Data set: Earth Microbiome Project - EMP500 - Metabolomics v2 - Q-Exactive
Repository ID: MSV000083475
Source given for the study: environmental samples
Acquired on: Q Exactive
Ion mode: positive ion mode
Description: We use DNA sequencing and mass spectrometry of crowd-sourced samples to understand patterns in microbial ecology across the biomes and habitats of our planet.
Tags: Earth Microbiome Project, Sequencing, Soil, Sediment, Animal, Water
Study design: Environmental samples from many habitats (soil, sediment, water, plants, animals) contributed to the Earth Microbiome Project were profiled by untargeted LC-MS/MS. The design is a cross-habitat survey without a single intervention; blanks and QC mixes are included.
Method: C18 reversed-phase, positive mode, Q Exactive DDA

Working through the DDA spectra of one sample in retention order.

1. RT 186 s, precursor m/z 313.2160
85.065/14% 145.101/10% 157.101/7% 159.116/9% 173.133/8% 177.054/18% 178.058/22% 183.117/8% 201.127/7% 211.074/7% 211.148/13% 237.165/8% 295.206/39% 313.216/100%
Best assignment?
Composition C21H29O2+; not identified further.
Annotated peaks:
- 85.065 C5H9O+
- 145.101 C11H13+ (C10H16O2 lost)
- 157.101 C12H13+ (C9H16O2 lost)
- 159.116 C12H15+ (C9H14O2 lost)
- 173.133 C13H17+ (C8H12O2 lost)
- 183.117 C14H15+ (C7H14O2 lost)
- 201.127 C14H17O+ (C7H12O lost)
- 211.148 C16H19+ (C5H10O2 lost)
- 295.206 C21H27O+ (H2O lost)
- 313.216 C21H29O2+ (precursor)

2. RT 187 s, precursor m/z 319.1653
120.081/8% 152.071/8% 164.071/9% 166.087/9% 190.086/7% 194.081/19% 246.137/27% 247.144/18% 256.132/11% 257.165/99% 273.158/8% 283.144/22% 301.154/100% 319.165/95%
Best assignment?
Ion formula probably C17H23N2O4+.
Chance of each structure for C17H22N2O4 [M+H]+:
- CCc1c(Cc2[nH]c(C(=O)O)c(C)c2CC)[nH]c(C(=O)O)c1C, p=0.15
- Cc1[nH]c(C(=O)O)c(C)c1CCCc1c(C)[nH]c(C(=O)O)c1C, p=0.04
- something else, p=0.81
Annotated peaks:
- 120.081 C8H10N+ (C9H13NO4 lost)
- 152.071 C8H10NO2+ (C9H13NO2 lost)
- 164.071 C9H10NO2+ (C8H13NO2 lost)
- 166.087 C9H12NO2+ (C8H11NO2 lost)
- 190.086 C11H12NO2+ (C6H11NO2 lost)
- 194.081 C10H12NO3+ (C7H11NO lost)
- 246.137 C14H18N2O2+•
- 247.144 C14H19N2O2+ (C3H4O2 lost)
- 256.132 C16H18NO2+ (CH5NO2 lost)
- 257.165 C16H21N2O+ (CH2O3 lost)
- 283.144 C17H19N2O2+ (2 H2O lost)
- 301.154 C17H21N2O3+ (H2O lost)
- 319.165 C17H23N2O4+ (precursor)

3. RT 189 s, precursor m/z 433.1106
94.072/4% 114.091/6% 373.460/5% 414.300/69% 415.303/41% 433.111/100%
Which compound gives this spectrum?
No annotation.

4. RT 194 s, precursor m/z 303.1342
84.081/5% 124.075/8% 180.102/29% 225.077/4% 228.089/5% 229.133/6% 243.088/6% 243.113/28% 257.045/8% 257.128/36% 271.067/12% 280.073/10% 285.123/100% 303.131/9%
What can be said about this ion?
Ion C16H19N2O4+, likely [M+H]+ of C16H18N2O4; structure open.
Chance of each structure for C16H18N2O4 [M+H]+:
- C=CC1=C(C)C(=CC2=C(C)C(CCC(=O)O)C(=O)N2)NC1=O, p=0.38
- C=CC1=C(C)C(=O)NC1=CC1=C(C)C(CCC(=O)O)C(=O)N1, p=0.35
- something else, p=0.27
Annotated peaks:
- 84.081 C5H10N+
- 124.075 C7H10NO+ (C9H9NO3 lost)
- 180.102 C10H14NO2+ (C6H5NO2 lost)
- 229.133 C14H17N2O+ (C2H2O3 lost)
- 243.113 C14H15N2O2+ (C2H4O2 lost)
- 257.128 C15H17N2O2+ (CH2O2 lost)
- 285.123 C16H17N2O3+ (H2O lost)
- 303.131 C16H19N2O4+ (precursor)

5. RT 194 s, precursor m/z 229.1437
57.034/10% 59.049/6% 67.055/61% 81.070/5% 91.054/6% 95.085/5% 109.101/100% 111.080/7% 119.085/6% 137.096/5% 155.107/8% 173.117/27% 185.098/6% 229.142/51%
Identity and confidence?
Ion C12H21O4+, likely [M+H]+ of C12H20O4; structure open.
Annotated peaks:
- 57.034 C3H5O+ (C9H16O3 lost)
- 59.049 C3H7O+ (C9H14O3 lost)
- 67.055 C5H7+ (C7H14O4 lost)
- 81.070 C6H9+ (C6H12O4 lost)
- 91.054 C7H7+ (C5H14O4 lost)
- 95.085 C7H11+ (C5H10O4 lost)
- 109.101 C8H13+ (C4H8O4 lost)
- 111.080 C7H11O+ (C5H10O3 lost)
- 119.085 C9H11+ (C3H10O4 lost)
- 137.096 C9H13O+ (C3H8O3 lost)
- 155.107 C9H15O2+ (C3H6O2 lost)
- 173.117 C9H17O3+ (C3H4O lost)
- 229.142 C12H21O4+ (precursor)
